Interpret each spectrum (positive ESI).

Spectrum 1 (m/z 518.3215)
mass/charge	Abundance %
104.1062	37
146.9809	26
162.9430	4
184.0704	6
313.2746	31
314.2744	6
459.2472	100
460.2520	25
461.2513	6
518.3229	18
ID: [M+Na]+ of C24H50NO7P. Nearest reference: LPC 16:0; the fit is partial. Class: lysophosphatidylcholine. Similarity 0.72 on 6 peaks. Retention time: 547 s.
Peak formulas, by exact mass: m/z 518.3229 C24H50NNaO7P+ (precursor); m/z 459.2472 C21H41NaO7P+ (loss of C3H9N); m/z 313.2746 C22H35N+•; m/z 146.9809 C2H5NaO4P+; m/z 104.1062 C5H14NO+

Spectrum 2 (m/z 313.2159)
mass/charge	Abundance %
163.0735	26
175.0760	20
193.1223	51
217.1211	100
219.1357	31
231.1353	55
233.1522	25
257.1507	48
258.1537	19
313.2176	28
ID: Composition C21H29O2+; not identified further. Retention time: 558 s.
Ranked candidates for C21H30O3 [M+H-H2O]+: 11-Hydroxy-THC, CCCCCc1cc(O)c2c(c1)OC(C)(C)C1CCC(CO)=CC21, p=31%; 7-Hydroxycannabidiol, C=C(C)C1CCC(CO)=CC1c1c(O)cc(CCCCC)cc1O, p=14%; Cannabielsoin, C=C(C)C1CCC(C)(O)C2Oc3cc(CCCCC)cc(O)c3C12, p=12%; 6beta-hydroxycannabidiol, C=C(C)C1CC(O)C(C)=CC1c1c(O)cc(CCCCC)cc1O, p=9%; CCCCCc1cc(O)c2c(c1)OC(C)(CC(O)C=C(C)C)C=C2, p=6%; other, p=28%
Peak formulas, by exact mass: m/z 313.2176 C21H29O2+ (precursor); m/z 257.1507 C17H21O2+ (loss of C4H8); m/z 233.1522 C15H21O2+ (loss of C6H8); m/z 231.1353 C15H19O2+ (loss of C6H10); m/z 219.1357 C14H19O2+ (loss of C7H10); m/z 217.1211 C14H17O2+ (loss of C7H12); m/z 193.1223 C12H17O2+; m/z 163.0735 C10H11O2+

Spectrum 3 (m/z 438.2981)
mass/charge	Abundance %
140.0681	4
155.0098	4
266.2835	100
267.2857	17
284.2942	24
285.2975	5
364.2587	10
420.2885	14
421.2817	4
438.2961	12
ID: Likely formula C21H44NO6P ([M+H]+, ion C21H45NO6P+). Retention time: 559 s.
Peak formulas, by exact mass: m/z 438.2961 C21H45NO6P+ (precursor); m/z 364.2587 C18H39NO4P+ (loss of C3H6O2); m/z 284.2942 C18H38NO+; m/z 266.2835 C18H36N+; m/z 155.0098 C3H8O5P+

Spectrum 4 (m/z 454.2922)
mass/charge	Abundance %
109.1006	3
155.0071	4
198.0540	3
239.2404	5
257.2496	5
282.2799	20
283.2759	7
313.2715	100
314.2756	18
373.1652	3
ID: Lipid: LPE 16:0 (C21H44NO7P, [M+H]+). Retention time: 544 s.
Peak formulas, by exact mass: m/z 313.2715 C19H37O3+

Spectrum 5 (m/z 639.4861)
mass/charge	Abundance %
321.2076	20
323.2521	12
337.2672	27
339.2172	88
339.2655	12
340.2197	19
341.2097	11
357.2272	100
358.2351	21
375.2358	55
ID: Unassigned. Retention time: 617 s.

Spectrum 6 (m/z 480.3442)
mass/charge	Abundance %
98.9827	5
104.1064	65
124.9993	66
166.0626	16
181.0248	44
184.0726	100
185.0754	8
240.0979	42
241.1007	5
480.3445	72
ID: Likely formula C24H50NO6P ([M+H]+, ion C24H51NO6P+). Class: Glycerophospholipids. Retention time: 566 s.
Peak formulas, by exact mass: m/z 480.3445 C24H51NO6P+ (precursor); m/z 240.0979 C8H19NO5P+; m/z 184.0726 C5H15NO4P+; m/z 181.0248 C5H10O5P+; m/z 166.0626 C5H13NO3P+; m/z 124.9993 C2H6O4P+; m/z 104.1064 C5H14NO+; m/z 98.9827 H4O4P+

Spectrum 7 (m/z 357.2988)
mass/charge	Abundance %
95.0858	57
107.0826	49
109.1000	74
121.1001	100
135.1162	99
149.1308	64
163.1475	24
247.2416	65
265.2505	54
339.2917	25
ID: Likely formula C21H40O4 ([M+H]+, ion C21H41O4+). Class: Glycerolipids. Retention time: 698 s.
Peak formulas, by exact mass: m/z 265.2505 C18H33O+ (loss of C3H8O3); m/z 247.2416 C18H31+; m/z 163.1475 C12H19+; m/z 149.1308 C11H17+; m/z 135.1162 C10H15+; m/z 121.1001 C9H13+; m/z 109.1000 C8H13+; m/z 95.0858 C7H11+

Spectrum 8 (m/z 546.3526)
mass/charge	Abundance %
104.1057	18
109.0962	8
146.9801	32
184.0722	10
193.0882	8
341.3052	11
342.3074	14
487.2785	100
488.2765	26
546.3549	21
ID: Likely formula C26H54NO7P ([M+Na]+, ion C26H54NNaO7P+). Class: Glycerophospholipids. Retention time: 609 s.
Peak formulas, by exact mass: m/z 546.3549 C26H54NNaO7P+ (precursor); m/z 487.2785 C23H45NaO7P+ (loss of C3H9N); m/z 146.9801 C2H5NaO4P+; m/z 104.1057 C5H14NO+

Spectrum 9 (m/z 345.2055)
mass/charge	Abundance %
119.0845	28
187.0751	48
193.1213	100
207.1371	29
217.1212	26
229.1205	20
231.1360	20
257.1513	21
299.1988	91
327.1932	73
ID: C21H28O4, [M+H]+: 11-Nor-9-carboxy-.DELTA.9-THC or an isomer (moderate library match). CCCCCc1cc(O)c2c(c1)OC(C)(C)C1CCC(C(=O)O)=CC21. Compound class: Benzopyrans. Retention time: 568 s.
Peak formulas, by exact mass: m/z 327.1932 C21H27O3+ (loss of H2O); m/z 299.1988 C20H27O2+ (loss of CH2O2); m/z 257.1513 C17H21O2+ (loss of C4H8O2); m/z 231.1360 C15H19O2+; m/z 229.1205 C15H17O2+; m/z 217.1212 C14H17O2+; m/z 193.1213 C12H17O2+; m/z 187.0751 C12H11O2+; m/z 119.0845 C9H11+

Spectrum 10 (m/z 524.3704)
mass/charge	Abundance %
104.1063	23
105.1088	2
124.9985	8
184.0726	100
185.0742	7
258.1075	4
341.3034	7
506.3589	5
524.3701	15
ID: Fragments are those of a lysophosphatidylcholine. Mass fits LPC 18:0, C26H54NO7P, as [M+H]+. Retention time: 606 s.
Peak formulas, by exact mass: m/z 524.3701 C26H55NO7P+ (precursor); m/z 506.3589 C26H53NO6P+ (loss of H2O); m/z 341.3034 C21H41O3+; m/z 184.0726 C5H15NO4P+; m/z 124.9985 C2H6O4P+; m/z 104.1063 C5H14NO+

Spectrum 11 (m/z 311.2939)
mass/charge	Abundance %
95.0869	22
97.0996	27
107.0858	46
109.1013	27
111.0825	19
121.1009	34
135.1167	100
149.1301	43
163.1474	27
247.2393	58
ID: Composition C20H39O2+; not identified further. Retention time: 743 s.
Peak formulas, by exact mass: m/z 247.2393 C18H31+ (loss of C2H8O2); m/z 163.1474 C12H19+; m/z 135.1167 C10H15+; m/z 121.1009 C9H13+; m/z 109.1013 C8H13+; m/z 107.0858 C8H11+; m/z 97.0996 C7H13+

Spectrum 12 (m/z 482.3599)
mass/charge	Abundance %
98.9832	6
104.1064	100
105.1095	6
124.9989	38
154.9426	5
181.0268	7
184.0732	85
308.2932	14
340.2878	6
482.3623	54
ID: Level 3: C24H52NO6P | [M+H]+ | LPC O-16:0 or isomer. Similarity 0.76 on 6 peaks. Retention time: 561 s.
Peak formulas, by exact mass: m/z 482.3623 C24H53NO6P+ (precursor); m/z 184.0732 C5H15NO4P+; m/z 124.9989 C2H6O4P+; m/z 104.1064 C5H14NO+

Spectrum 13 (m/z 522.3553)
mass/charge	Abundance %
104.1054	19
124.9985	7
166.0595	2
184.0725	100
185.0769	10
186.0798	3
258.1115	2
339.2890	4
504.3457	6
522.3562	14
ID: Level 3: LPC 18:1 | C26H52NO7P | [M+H]+. Retention time: 562 s.
Peak formulas, by exact mass: m/z 522.3562 C26H53NO7P+ (precursor); m/z 339.2890 C21H39O3+; m/z 184.0725 C5H15NO4P+; m/z 124.9985 C2H6O4P+; m/z 104.1054 C5H14NO+

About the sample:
Listed for the study as a whole: Homo sapiens, Rattus norvegicus
Acquired on: maXis
Preparation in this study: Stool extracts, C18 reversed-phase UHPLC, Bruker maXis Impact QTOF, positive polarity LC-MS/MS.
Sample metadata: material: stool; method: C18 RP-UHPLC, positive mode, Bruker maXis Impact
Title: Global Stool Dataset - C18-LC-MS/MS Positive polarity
Tags: Stool
